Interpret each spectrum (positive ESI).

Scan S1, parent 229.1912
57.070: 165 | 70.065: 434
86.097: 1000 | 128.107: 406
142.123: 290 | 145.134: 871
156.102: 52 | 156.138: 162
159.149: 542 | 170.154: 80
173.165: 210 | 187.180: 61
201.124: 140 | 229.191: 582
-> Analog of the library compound (CCC(=O)NCCCCCNC(C)=O); mass difference +28.0313, +C2H4. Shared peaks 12, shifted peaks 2. So [M+H]+ of C12H24N2O2. The formula is firmer than the structure. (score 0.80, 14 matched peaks). Retention time: 153 s.
Peaks:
  m/z 70.065 C4H8N+
  m/z 86.097 C5H12N+
  m/z 128.107 C7H14NO+
  m/z 142.123 C8H16NO+ loss of C4H9NO
  m/z 145.134 C7H17N2O+ loss of C5H8O
  m/z 156.138 C9H18NO+ loss of C3H7NO
  m/z 159.149 C8H19N2O+ loss of C4H6O
  m/z 170.154 C10H20NO+ loss of C2H5NO
  m/z 173.165 C9H21N2O+ loss of C3H4O
  m/z 187.180 C10H23N2O+ loss of C2H2O
  m/z 229.191 C12H25N2O2+ precursor

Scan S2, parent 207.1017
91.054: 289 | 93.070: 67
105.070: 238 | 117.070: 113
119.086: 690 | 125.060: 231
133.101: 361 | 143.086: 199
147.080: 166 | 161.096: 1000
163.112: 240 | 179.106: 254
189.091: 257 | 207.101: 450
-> The ion is C12H15O3+. (p = 1.00). Retention time: 154 s.
Peaks:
  m/z 91.054 C7H7+
  m/z 93.070 C7H9+
  m/z 105.070 C8H9+
  m/z 117.070 C9H9+ loss of C3H6O3
  m/z 119.086 C9H11+ loss of C3H4O3
  m/z 125.060 C7H9O2+ loss of C5H6O
  m/z 133.101 C10H13+ loss of C2H2O3
  m/z 143.086 C11H11+ loss of CH2O2 + H2O
  m/z 147.080 C10H11O+ loss of C2H4O2
  m/z 161.096 C11H13O+ loss of CH2O2
  m/z 163.112 C11H15O+ loss of CO2
  m/z 179.106 C11H15O2+ loss of CO
  m/z 189.091 C12H13O2+ loss of H2O
  m/z 207.101 C12H15O3+ precursor

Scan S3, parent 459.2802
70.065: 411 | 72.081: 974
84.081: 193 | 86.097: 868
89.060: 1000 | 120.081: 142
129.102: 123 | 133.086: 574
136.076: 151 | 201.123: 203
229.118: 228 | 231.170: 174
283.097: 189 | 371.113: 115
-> Ion C21H39N4O7+, likely [M+H]+ of C21H38N4O7; structure open. (p = 0.91). Retention time: 154 s.
Peaks:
  m/z 70.065 C4H8N+
  m/z 72.081 C4H10N+
  m/z 84.081 C5H10N+
  m/z 86.097 C5H12N+
  m/z 89.060 C4H9O2+
  m/z 120.081 C8H10N+
  m/z 129.102 C6H13N2O+
  m/z 133.086 C6H13O3+
  m/z 136.076 C8H10NO+
  m/z 201.123 C9H17N2O3+
  m/z 229.118 C10H17N2O4+
  m/z 231.170 C11H23N2O3+

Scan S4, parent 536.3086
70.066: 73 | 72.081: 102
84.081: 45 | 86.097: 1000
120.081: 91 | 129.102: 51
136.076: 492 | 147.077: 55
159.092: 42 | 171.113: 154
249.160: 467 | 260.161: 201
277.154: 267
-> The ion is C26H42N5O7+. (p = 1.00). Retention time: 158 s.
Peaks:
  m/z 70.066 C4H8N+
  m/z 72.081 C4H10N+
  m/z 84.081 C5H10N+
  m/z 86.097 C5H12N+
  m/z 120.081 C8H10N+
  m/z 129.102 C6H13N2O+
  m/z 136.076 C8H10NO+
  m/z 147.077 C5H11N2O3+
  m/z 159.092 C10H11N2+
  m/z 171.113 C8H15N2O2+
  m/z 249.160 C14H21N2O2+
  m/z 260.161 C11H22N3O4+
  m/z 277.154 C15H21N2O3+

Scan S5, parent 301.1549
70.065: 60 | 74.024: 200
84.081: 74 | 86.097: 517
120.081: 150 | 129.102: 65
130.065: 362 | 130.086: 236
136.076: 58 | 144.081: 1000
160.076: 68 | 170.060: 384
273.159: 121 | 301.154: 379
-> The ion is C17H21N2O3+. (p = 0.99). Retention time: 158 s.
Peaks:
  m/z 70.065 C4H8N+
  m/z 74.024 C2H4NO2+
  m/z 84.081 C5H10N+
  m/z 86.097 C5H12N+
  m/z 120.081 C8H10N+
  m/z 129.102 C6H13N2O+
  m/z 130.065 C9H8N+
  m/z 130.086 C6H12NO2+
  m/z 136.076 C8H10NO+
  m/z 144.081 C10H10N+
  m/z 160.076 C10H10NO+
  m/z 170.060 C11H8NO+
  m/z 273.159 C16H21N2O2+ loss of CO
  m/z 301.154 C17H21N2O3+ precursor

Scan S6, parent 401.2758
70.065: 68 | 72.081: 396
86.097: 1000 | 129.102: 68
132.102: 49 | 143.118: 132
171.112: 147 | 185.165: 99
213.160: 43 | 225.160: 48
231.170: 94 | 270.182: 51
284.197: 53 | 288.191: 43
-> Ion C19H37N4O5+, likely [M+H]+ of C19H36N4O5; structure open. Likely class: Polypeptides. (p = 0.98). Retention time: 163 s.
Peaks:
  m/z 70.065 C4H8N+
  m/z 72.081 C4H10N+
  m/z 86.097 C5H12N+
  m/z 129.102 C6H13N2O+
  m/z 132.102 C6H14NO2+
  m/z 143.118 C7H15N2O+
  m/z 171.112 C8H15N2O2+
  m/z 185.165 C10H21N2O+
  m/z 213.160 C11H21N2O2+
  m/z 225.160 C12H21N2O2+
  m/z 231.170 C11H23N2O3+
  m/z 270.182 C13H24N3O3+
  m/z 284.197 C14H26N3O3+
  m/z 288.191 C13H26N3O4+

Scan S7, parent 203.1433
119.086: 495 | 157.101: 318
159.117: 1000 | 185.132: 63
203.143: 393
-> The ion is C14H19O+. (p = 0.99). Retention time: 164 s.
Peaks:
  m/z 119.086 C9H11+ loss of C5H8O
  m/z 157.101 C12H13+ loss of C2H6O
  m/z 159.117 C12H15+ loss of C2H4O
  m/z 185.132 C14H17+ loss of H2O
  m/z 203.143 C14H19O+ precursor

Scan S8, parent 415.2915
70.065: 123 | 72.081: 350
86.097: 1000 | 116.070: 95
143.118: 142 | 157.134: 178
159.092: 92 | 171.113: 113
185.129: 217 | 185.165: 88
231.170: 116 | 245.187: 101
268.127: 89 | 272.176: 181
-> Ion C20H39N4O5+, likely [M+H]+ of C20H38N4O5; structure open. Likely class: Polypeptides. (p = 0.91). Retention time: 165 s.
Peaks:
  m/z 70.065 C4H8N+
  m/z 72.081 C4H10N+
  m/z 86.097 C5H12N+
  m/z 116.070 C5H10NO2+
  m/z 143.118 C7H15N2O+
  m/z 157.134 C8H17N2O+
  m/z 159.092 C10H11N2+
  m/z 171.113 C8H15N2O2+
  m/z 185.129 C9H17N2O2+
  m/z 185.165 C10H21N2O+
  m/z 231.170 C11H23N2O3+
  m/z 245.187 C12H25N2O3+
Chance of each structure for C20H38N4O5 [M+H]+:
  CCC(C)C(NC(=O)C(NC(=O)C(NC(=O)C(C)N)C(C)CC)C(C)C)C(=O)O (in silico): 7%
  CCC(C)C(NC(=O)C(C)N)C(=O)NC(C(=O)NC(CC(C)C)C(=O)O)C(C)C (in silico): 3%
  none of these: 90%

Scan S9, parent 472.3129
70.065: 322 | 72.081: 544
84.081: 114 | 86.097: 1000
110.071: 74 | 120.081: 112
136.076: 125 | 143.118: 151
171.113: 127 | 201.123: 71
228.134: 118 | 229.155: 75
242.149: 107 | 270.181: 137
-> The ion is C22H42N5O6+. Another ion of the same compound would help confirm this. (p = 0.94). Retention time: 165 s.
Peaks:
  m/z 70.065 C4H8N+
  m/z 72.081 C4H10N+
  m/z 84.081 C5H10N+
  m/z 86.097 C5H12N+
  m/z 110.071 C5H8N3+
  m/z 120.081 C8H10N+
  m/z 136.076 C8H10NO+
  m/z 143.118 C7H15N2O+
  m/z 171.113 C8H15N2O2+
  m/z 201.123 C9H17N2O3+
  m/z 228.134 C10H18N3O3+
  m/z 229.155 C11H21N2O3+
  m/z 242.149 C11H20N3O3+
  m/z 270.181 C13H24N3O3+

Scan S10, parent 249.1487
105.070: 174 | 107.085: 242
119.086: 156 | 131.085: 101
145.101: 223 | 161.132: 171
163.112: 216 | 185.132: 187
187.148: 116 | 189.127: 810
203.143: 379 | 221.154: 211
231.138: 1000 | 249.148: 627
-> The ion is C15H21O3+. (p = 1.00). Retention time: 166 s.
Peaks:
  m/z 105.070 C8H9+
  m/z 107.085 C8H11+
  m/z 119.086 C9H11+
  m/z 131.085 C10H11+
  m/z 145.101 C11H13+
  m/z 161.132 C12H17+ loss of C3H4O3
  m/z 163.112 C11H15O+ loss of C4H6O2
  m/z 185.132 C14H17+ loss of CH2O2 + H2O
  m/z 187.148 C14H19+ loss of CH2O3
  m/z 189.127 C13H17O+ loss of C2H4O2
  m/z 203.143 C14H19O+ loss of CH2O2
  m/z 221.154 C14H21O2+ loss of CO
  m/z 231.138 C15H19O2+ loss of H2O
  m/z 249.148 C15H21O3+ precursor

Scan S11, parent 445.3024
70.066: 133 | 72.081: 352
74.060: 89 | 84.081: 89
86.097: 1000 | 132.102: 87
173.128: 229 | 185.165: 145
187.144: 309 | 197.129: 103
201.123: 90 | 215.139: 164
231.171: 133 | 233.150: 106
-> Ion C21H41N4O6+, likely [M+H]+ of C21H40N4O6; structure open. (p = 0.95). Retention time: 166 s.
Peaks:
  m/z 70.066 C4H8N+
  m/z 72.081 C4H10N+
  m/z 74.060 C3H8NO+
  m/z 84.081 C5H10N+
  m/z 86.097 C5H12N+
  m/z 132.102 C6H14NO2+
  m/z 173.128 C8H17N2O2+
  m/z 185.165 C10H21N2O+
  m/z 187.144 C9H19N2O2+
  m/z 197.129 C10H17N2O2+
  m/z 201.123 C9H17N2O3+
  m/z 215.139 C10H19N2O3+
  m/z 231.171 C11H23N2O3+
  m/z 233.150 C10H21N2O4+

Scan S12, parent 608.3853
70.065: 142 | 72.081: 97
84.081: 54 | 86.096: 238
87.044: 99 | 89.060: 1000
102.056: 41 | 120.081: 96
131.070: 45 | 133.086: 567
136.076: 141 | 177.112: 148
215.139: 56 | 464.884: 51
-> The ion is C26H58NO14+. Likely class: Organooxygen compounds. (p = 1.00). Retention time: 168 s.
Peaks:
  m/z 87.044 C4H7O2+
  m/z 89.060 C4H9O2+
  m/z 131.070 C6H11O3+
  m/z 133.086 C6H13O3+
  m/z 177.112 C8H17O4+

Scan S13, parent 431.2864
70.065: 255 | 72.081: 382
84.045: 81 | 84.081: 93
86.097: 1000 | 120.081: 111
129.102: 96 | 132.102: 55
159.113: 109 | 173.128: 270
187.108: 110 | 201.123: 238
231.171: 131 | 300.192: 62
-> Ion C20H39N4O6+, likely [M+H]+ of C20H38N4O6; structure open. (p = 0.96). Retention time: 169 s.
Peaks:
  m/z 70.065 C4H8N+
  m/z 72.081 C4H10N+
  m/z 84.045 C4H6NO+
  m/z 84.081 C5H10N+
  m/z 86.097 C5H12N+
  m/z 120.081 C8H10N+
  m/z 129.102 C6H13N2O+
  m/z 132.102 C6H14NO2+
  m/z 159.113 C7H15N2O2+
  m/z 173.128 C8H17N2O2+
  m/z 187.108 C8H15N2O3+
  m/z 201.123 C9H17N2O3+
  m/z 231.171 C11H23N2O3+
  m/z 300.192 C14H26N3O4+

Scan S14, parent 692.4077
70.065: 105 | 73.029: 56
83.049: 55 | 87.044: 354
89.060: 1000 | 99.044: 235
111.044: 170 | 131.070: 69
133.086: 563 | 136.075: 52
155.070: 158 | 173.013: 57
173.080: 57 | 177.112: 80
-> Ion C30H62NO16+, likely [M+NH4]+ of C30H58O16; structure open. (p = 0.94). Retention time: 170 s.
Peaks:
  m/z 73.029 C3H5O2+
  m/z 83.049 C5H7O+
  m/z 87.044 C4H7O2+
  m/z 89.060 C4H9O2+
  m/z 99.044 C5H7O2+
  m/z 111.044 C6H7O2+
  m/z 131.070 C6H11O3+
  m/z 133.086 C6H13O3+
  m/z 155.070 C8H11O3+
  m/z 173.080 C8H13O4+
  m/z 177.112 C8H17O4+

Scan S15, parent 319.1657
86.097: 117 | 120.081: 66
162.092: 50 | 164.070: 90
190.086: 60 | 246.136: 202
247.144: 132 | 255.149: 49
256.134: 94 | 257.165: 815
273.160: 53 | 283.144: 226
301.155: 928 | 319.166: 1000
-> Ion C17H23N2O4+, likely [M+H]+ of C17H22N2O4; structure open. (p = 0.89). Retention time: 171 s.
Peaks:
  m/z 86.097 C5H12N+
  m/z 120.081 C8H10N+
  m/z 162.092 C10H12NO+
  m/z 164.070 C9H10NO2+
  m/z 190.086 C11H12NO2+
  m/z 246.136 C14H18N2O2+•
  m/z 247.144 C14H19N2O2+ loss of C3H4O2
  m/z 255.149 C16H19N2O+ loss of CH2O2 + H2O
  m/z 256.134 C16H18NO2+ loss of CH5NO2
  m/z 257.165 C16H21N2O+ loss of CH2O3
  m/z 273.160 C16H21N2O2+ loss of CH2O2
  m/z 283.144 C17H19N2O2+ loss of 2 H2O
  m/z 301.155 C17H21N2O3+ loss of H2O
  m/z 319.166 C17H23N2O4+ precursor

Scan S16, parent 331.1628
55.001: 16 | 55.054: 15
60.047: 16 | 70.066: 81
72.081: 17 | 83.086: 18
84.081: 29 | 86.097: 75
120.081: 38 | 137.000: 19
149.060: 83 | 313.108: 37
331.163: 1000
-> The ion is C16H24N2NaO4+. Another ion of the same compound would help confirm this. (p = 0.95). Retention time: 172 s.
Peaks:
  m/z 55.054 C4H7+
  m/z 70.066 C4H8N+
  m/z 72.081 C4H10N+
  m/z 83.086 C6H11+
  m/z 84.081 C5H10N+
  m/z 86.097 C5H12N+
  m/z 120.081 C8H10N+
  m/z 149.060 C9H9O2+
  m/z 331.163 C16H24N2NaO4+ precursor

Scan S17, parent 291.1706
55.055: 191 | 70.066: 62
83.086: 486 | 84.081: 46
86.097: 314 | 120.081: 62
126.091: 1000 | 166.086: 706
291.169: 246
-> Ion formula probably C16H23N2O3+. (p = 0.68). Retention time: 173 s.
Peaks:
  m/z 55.055 C4H7+
  m/z 70.066 C4H8N+
  m/z 83.086 C6H11+
  m/z 84.081 C5H10N+
  m/z 86.097 C5H12N+
  m/z 120.081 C8H10N+
  m/z 126.091 C7H12NO+
  m/z 166.086 C9H12NO2+
  m/z 291.169 C16H23N2O3+ precursor

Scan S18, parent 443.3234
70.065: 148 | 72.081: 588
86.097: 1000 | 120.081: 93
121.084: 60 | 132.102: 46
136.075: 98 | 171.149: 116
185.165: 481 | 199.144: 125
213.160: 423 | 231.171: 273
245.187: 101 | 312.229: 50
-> Ion C22H43N4O5+, likely [M+H]+ of C22H42N4O5; structure open. Likely class: Polypeptides. (p = 0.98). Retention time: 175 s.
Peaks:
  m/z 70.065 C4H8N+
  m/z 72.081 C4H10N+
  m/z 86.097 C5H12N+
  m/z 120.081 C8H10N+
  m/z 132.102 C6H14NO2+
  m/z 136.075 C8H10NO+
  m/z 171.149 C9H19N2O+
  m/z 185.165 C10H21N2O+
  m/z 199.144 C10H19N2O2+
  m/z 213.160 C11H21N2O2+
  m/z 231.171 C11H23N2O3+
  m/z 245.187 C12H25N2O3+
  m/z 312.229 C16H30N3O3+

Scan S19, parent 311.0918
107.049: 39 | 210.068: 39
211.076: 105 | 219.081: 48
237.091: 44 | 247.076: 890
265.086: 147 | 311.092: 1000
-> Ion C18H15O5+, likely [M+H]+ of C18H14O5; structure open. (p = 0.96). Retention time: 177 s.
Peaks:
  m/z 107.049 C7H7O+
  m/z 211.076 C14H11O2+
  m/z 219.081 C16H11O+ loss of C2H4O4
  m/z 237.091 C16H13O2+ loss of C2H2O3
  m/z 247.076 C17H11O2+ loss of CH2O2 + H2O
  m/z 265.086 C17H13O3+ loss of CH2O2
  m/z 311.092 C18H15O5+ precursor

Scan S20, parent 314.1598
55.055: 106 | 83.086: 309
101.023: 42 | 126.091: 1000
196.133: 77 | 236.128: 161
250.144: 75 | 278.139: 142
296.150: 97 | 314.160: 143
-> The ion is C15H24NO6+. Likely class: Carboxylic acids and derivatives. (p = 0.97). Retention time: 182 s.
Peaks:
  m/z 55.055 C4H7+
  m/z 83.086 C6H11+
  m/z 101.023 C4H5O3+
  m/z 126.091 C7H12NO+
  m/z 196.133 C11H18NO2+
  m/z 236.128 C13H18NO3+ loss of C2H6O3
  m/z 250.144 C14H20NO3+ loss of CH2O2 + H2O
  m/z 278.139 C15H20NO4+ loss of 2 H2O
  m/z 296.150 C15H22NO5+ loss of H2O
  m/z 314.160 C15H24NO6+ precursor

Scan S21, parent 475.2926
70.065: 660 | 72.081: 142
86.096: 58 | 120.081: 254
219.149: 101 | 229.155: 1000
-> The ion is C25H39N4O5+. Likely class: Polypeptides. (p = 1.00). Retention time: 182 s.
Peaks:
  m/z 70.065 C4H8N+
  m/z 72.081 C4H10N+
  m/z 86.096 C5H12N+
  m/z 120.081 C8H10N+
  m/z 219.149 C13H19N2O+
  m/z 229.155 C11H21N2O3+

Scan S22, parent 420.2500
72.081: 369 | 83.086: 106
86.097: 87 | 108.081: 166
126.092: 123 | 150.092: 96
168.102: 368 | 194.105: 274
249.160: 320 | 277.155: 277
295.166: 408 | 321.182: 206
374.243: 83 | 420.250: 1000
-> The ion is C22H34N3O5+. (p = 0.98). Retention time: 184 s.
Peaks:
  m/z 72.081 C4H10N+
  m/z 83.086 C6H11+
  m/z 86.097 C5H12N+
  m/z 108.081 C7H10N+
  m/z 126.092 C7H12NO+
  m/z 150.092 C9H12NO+
  m/z 168.102 C9H14NO2+
  m/z 194.105 C10H14N2O2+•
  m/z 249.160 C14H21N2O2+
  m/z 277.155 C15H21N2O3+
  m/z 295.166 C15H23N2O4+
  m/z 321.182 C17H25N2O4+ loss of C5H9NO
  m/z 374.243 C21H32N3O3+ loss of CH2O2
  m/z 420.250 C22H34N3O5+ precursor

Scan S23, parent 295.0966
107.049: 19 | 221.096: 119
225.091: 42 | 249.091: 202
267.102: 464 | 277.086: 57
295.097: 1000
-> The ion is C18H15O4+. (p = 1.00). Retention time: 185 s.
Peaks:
  m/z 107.049 C7H7O+
  m/z 221.096 C16H13O+ loss of C2H2O3
  m/z 225.091 C15H13O2+ loss of C3H2O2
  m/z 249.091 C17H13O2+ loss of CH2O2
  m/z 267.102 C17H15O3+ loss of CO
  m/z 277.086 C18H13O3+ loss of H2O
  m/z 295.097 C18H15O4+ precursor

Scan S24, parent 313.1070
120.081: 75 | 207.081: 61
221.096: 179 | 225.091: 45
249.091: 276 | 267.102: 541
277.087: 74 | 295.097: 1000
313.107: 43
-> Ion C18H17O5+, likely [M+H]+ of C18H16O5; structure open. (p = 0.89). Retention time: 186 s.
Peaks:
  m/z 207.081 C15H11O+
  m/z 221.096 C16H13O+ loss of C2H4O4
  m/z 225.091 C15H13O2+ loss of C3H4O3
  m/z 249.091 C17H13O2+ loss of CH2O2 + H2O
  m/z 267.102 C17H15O3+ loss of CH2O2
  m/z 277.087 C18H13O3+ loss of 2 H2O
  m/z 295.097 C18H15O4+ loss of H2O
  m/z 313.107 C18H17O5+ precursor

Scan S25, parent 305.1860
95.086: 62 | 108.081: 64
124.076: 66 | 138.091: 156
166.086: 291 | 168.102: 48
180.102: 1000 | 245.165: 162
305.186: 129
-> The ion is C17H25N2O3+. (p = 0.98). Retention time: 187 s.
Peaks:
  m/z 95.086 C7H11+
  m/z 108.081 C7H10N+
  m/z 124.076 C7H10NO+
  m/z 138.091 C8H12NO+
  m/z 166.086 C9H12NO2+
  m/z 168.102 C9H14NO2+
  m/z 180.102 C10H14NO2+
  m/z 245.165 C15H21N2O+ loss of C2H4O2
  m/z 305.186 C17H25N2O3+ precursor

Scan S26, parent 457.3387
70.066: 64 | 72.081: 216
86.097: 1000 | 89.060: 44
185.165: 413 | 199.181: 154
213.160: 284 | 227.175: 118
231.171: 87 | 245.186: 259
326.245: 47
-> Ion C23H45N4O5+, likely [M+H]+ of C23H44N4O5; structure open. (p = 0.99). Retention time: 187 s.
Peaks:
  m/z 70.066 C4H8N+
  m/z 72.081 C4H10N+
  m/z 86.097 C5H12N+
  m/z 185.165 C10H21N2O+
  m/z 199.181 C11H23N2O+
  m/z 213.160 C11H21N2O2+
  m/z 227.175 C12H23N2O2+
  m/z 231.171 C11H23N2O3+
  m/z 245.186 C12H25N2O3+

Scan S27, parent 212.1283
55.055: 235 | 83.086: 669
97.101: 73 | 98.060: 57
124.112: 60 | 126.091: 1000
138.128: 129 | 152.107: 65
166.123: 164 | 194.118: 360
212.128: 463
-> Ion C11H18NO3+, likely [M+H]+ of C11H17NO3; structure open. (p = 0.86). Retention time: 188 s.
Peaks:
  m/z 55.055 C4H7+
  m/z 83.086 C6H11+
  m/z 97.101 C7H13+
  m/z 98.060 C5H8NO+
  m/z 124.112 C8H14N+ loss of C3H4O3
  m/z 126.091 C7H12NO+ loss of C4H6O2
  m/z 138.128 C9H16N+ loss of C2H2O3
  m/z 152.107 C9H14NO+ loss of C2H4O2
  m/z 166.123 C10H16NO+ loss of CH2O2
  m/z 194.118 C11H16NO2+ loss of H2O
  m/z 212.128 C11H18NO3+ precursor

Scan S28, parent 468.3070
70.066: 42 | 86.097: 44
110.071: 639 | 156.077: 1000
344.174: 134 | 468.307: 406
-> Ion C24H42N3O6+, likely [M+H]+ of C24H41N3O6; structure open. Likely class: Carboxylic acids and derivatives. (p = 0.94). Retention time: 190 s.
Peaks:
  m/z 70.066 C4H8N+
  m/z 86.097 C5H12N+
  m/z 110.071 C5H8N3+
  m/z 156.077 C6H10N3O2+
  m/z 468.307 C24H42N3O6+ precursor

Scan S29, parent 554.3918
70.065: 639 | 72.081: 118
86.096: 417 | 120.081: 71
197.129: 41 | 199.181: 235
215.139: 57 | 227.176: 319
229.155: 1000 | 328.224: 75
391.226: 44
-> Ion C28H52N5O6+, likely [M+H]+ of C28H51N5O6; structure open. Likely class: Polypeptides. (p = 0.94). Retention time: 191 s.
Peaks:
  m/z 70.065 C4H8N+
  m/z 72.081 C4H10N+
  m/z 86.096 C5H12N+
  m/z 120.081 C8H10N+
  m/z 197.129 C10H17N2O2+
  m/z 199.181 C11H23N2O+
  m/z 215.139 C10H19N2O3+
  m/z 227.176 C12H23N2O2+
  m/z 229.155 C11H21N2O3+
  m/z 328.224 C16H30N3O4+

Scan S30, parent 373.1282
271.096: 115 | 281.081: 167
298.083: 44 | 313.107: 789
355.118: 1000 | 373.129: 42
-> The ion is C20H21O7+. (p = 0.98). Retention time: 194 s.
Peaks:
  m/z 271.096 C16H15O4+
  m/z 281.081 C17H13O4+ loss of C3H8O3
  m/z 313.107 C18H17O5+ loss of C2H4O2
  m/z 355.118 C20H19O6+ loss of H2O
  m/z 373.129 C20H21O7+ precursor

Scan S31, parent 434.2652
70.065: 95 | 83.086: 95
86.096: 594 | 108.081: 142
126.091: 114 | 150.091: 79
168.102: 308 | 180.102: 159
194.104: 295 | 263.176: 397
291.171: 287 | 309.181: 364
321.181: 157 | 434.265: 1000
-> The ion is C23H36N3O5+. (p = 0.98). Retention time: 194 s.
Peaks:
  m/z 70.065 C4H8N+
  m/z 83.086 C6H11+
  m/z 86.096 C5H12N+
  m/z 108.081 C7H10N+
  m/z 126.091 C7H12NO+
  m/z 150.091 C9H12NO+
  m/z 168.102 C9H14NO2+
  m/z 180.102 C10H14NO2+
  m/z 194.104 C10H14N2O2+•
  m/z 263.176 C15H23N2O2+
  m/z 291.171 C16H23N2O3+
  m/z 309.181 C16H25N2O4+
  m/z 321.181 C17H25N2O4+
  m/z 434.265 C23H36N3O5+ precursor

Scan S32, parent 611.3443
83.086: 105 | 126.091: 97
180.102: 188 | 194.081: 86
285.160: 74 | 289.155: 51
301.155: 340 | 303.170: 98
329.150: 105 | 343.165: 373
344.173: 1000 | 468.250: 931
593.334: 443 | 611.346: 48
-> Ion C33H47N4O7+, likely [M+H]+ of C33H46N4O7; structure open. Likely class: Tetrapyrroles and derivatives. (p = 0.96). Retention time: 195 s.
Peaks:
  m/z 83.086 C6H11+
  m/z 126.091 C7H12NO+
  m/z 180.102 C10H14NO2+
  m/z 194.081 C10H12NO3+
  m/z 285.160 C17H21N2O2+
  m/z 289.155 C16H21N2O3+
  m/z 301.155 C17H21N2O3+
  m/z 303.170 C17H23N2O3+
  m/z 329.150 C18H21N2O4+
  m/z 343.165 C19H23N2O4+
  m/z 344.173 C19H24N2O4+•
  m/z 468.250 C26H34N3O5+
  m/z 593.334 C33H45N4O6+ loss of H2O
  m/z 611.346 C33H47N4O7+ precursor

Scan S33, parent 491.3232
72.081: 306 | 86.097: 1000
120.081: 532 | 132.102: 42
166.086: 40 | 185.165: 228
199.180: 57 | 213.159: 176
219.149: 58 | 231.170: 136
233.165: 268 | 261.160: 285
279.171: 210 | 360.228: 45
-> Ion C26H43N4O5+, likely [M+H]+ of C26H42N4O5; structure open. Likely class: Polypeptides. (p = 0.98). Retention time: 195 s.
Peaks:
  m/z 72.081 C4H10N+
  m/z 86.097 C5H12N+
  m/z 120.081 C8H10N+
  m/z 132.102 C6H14NO2+
  m/z 166.086 C9H12NO2+
  m/z 185.165 C10H21N2O+
  m/z 199.180 C11H23N2O+
  m/z 213.159 C11H21N2O2+
  m/z 219.149 C13H19N2O+
  m/z 231.170 C11H23N2O3+
  m/z 233.165 C14H21N2O+
  m/z 261.160 C15H21N2O2+
  m/z 279.171 C15H23N2O3+
  m/z 360.228 C20H30N3O3+

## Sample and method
Sample origin: Homo sapiens
Mass spectrometer: Q Exactive
Sample: treatment: Rox diet; time: 14 days before diet; material: feces; clinical group: rheumatoid arthritis
Project: Pilot Data - Human Rheumatoid arthritis
Tags: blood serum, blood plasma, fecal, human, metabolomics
